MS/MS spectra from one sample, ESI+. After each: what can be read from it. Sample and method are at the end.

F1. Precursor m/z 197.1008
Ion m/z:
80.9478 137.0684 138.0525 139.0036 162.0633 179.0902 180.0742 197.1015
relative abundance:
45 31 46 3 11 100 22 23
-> Neutral formula C6H14N4O2 ([M+Na]+); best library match Arginine, SMILES N=C(N)NCCCC(N)C(=O)O. Belongs to Organic acids and derivatives > Carboxylic acids and derivatives. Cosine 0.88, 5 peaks. Retention time: 1.2 min.
Peak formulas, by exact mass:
  m/z 197.1015 precursor
  m/z 180.0742 C6H11N3NaO2+
  m/z 179.0902 C6H12N4NaO+
  m/z 138.0525 C5H9NNaO2+
  m/z 137.0684 C5H10N2NaO+

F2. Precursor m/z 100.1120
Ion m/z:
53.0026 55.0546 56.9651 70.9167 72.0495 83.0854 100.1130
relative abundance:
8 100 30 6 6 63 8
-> The ion is C6H14N+. Class: Organonitrogen compounds. Estimated probability 1.00. Retention time: 2.8 min.
Peak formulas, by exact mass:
  m/z 100.1130 precursor
  m/z 83.0854 C6H11+
  m/z 55.0546 C4H7+

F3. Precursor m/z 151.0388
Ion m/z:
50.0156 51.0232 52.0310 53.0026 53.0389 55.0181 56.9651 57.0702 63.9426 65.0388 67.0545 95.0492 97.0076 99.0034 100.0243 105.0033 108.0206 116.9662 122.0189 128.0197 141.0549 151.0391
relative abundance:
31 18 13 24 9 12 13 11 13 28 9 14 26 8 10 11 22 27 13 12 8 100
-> The ion is C8H7O3+. Estimated probability 0.99. Retention time: 4.3 min.
Peak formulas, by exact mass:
  m/z 151.0391 precursor
  m/z 108.0206 C6H4O2+•
  m/z 95.0492 C6H7O+
  m/z 67.0545 C5H7+
  m/z 65.0388 C5H5+
  m/z 55.0181 C3H3O+
  m/z 53.0389 C4H5+
  m/z 53.0026 C3HO+
  m/z 51.0232 C4H3+
  m/z 50.0156 C4H2+•
Structure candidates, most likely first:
  5-methoxysalicylic acid, COc1ccc(O)c(C(=O)O)c1 as [M+H-H2O]+: 7%
  2,10,11-trioxatricyclo[5.3.1.03,8]undeca-3(8),4,6-triene, c1cc2c3c(c1)OC(OC3)O2 as [M+H]+: 3%
  4,5-diethynyl-1,3-dioxan-2-one, C#CC1COC(=O)OC1C#C as [M+H]+: 3%
  other: 87%

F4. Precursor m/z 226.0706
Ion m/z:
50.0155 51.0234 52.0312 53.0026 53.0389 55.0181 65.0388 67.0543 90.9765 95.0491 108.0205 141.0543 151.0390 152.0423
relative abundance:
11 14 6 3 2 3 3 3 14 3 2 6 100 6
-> The ion is C10H12NO5+. Class: Carboxylic acids and derivatives. Estimated probability 0.97. Retention time: 4.4 min.
Peak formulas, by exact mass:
  m/z 151.0390 C8H7O3+
  m/z 141.0543 C7H9O3+
  m/z 51.0234 C4H3+
  m/z 50.0155 C4H2+•

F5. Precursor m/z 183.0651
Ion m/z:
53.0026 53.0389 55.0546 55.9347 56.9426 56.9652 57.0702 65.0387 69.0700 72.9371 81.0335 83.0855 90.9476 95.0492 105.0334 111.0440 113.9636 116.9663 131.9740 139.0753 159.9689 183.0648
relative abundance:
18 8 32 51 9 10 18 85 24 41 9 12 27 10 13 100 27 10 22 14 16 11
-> Ion C9H11O4+, likely [M+H]+ of C9H10O4; structure open. Estimated probability 0.99. Retention time: 4.5 min.
Peak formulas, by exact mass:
  m/z 183.0648 precursor
  m/z 139.0753 C8H11O2+
  m/z 111.0440 C6H7O2+
  m/z 105.0334 C7H5O+
  m/z 95.0492 C6H7O+
  m/z 83.0855 C6H11+
  m/z 81.0335 C5H5O+
  m/z 69.0700 C5H9+
  m/z 65.0387 C5H5+
  m/z 55.0546 C4H7+
  m/z 53.0389 C4H5+
  m/z 53.0026 C3HO+
Structure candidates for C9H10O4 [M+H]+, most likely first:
  Ethyl 3,4-dihydroxybenzoate, CCOC(=O)c1ccc(O)c(O)c1: 12%
  3-Ethoxy-4-hydroxybenzoic acid, CCOc1cc(C(=O)O)ccc1O: 10%
  other: 78%

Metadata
Sample origin: Homo sapiens
Mass spectrometer: Q Exactive
Clinical group: first episode psychosis
Material: plasma
Dataset: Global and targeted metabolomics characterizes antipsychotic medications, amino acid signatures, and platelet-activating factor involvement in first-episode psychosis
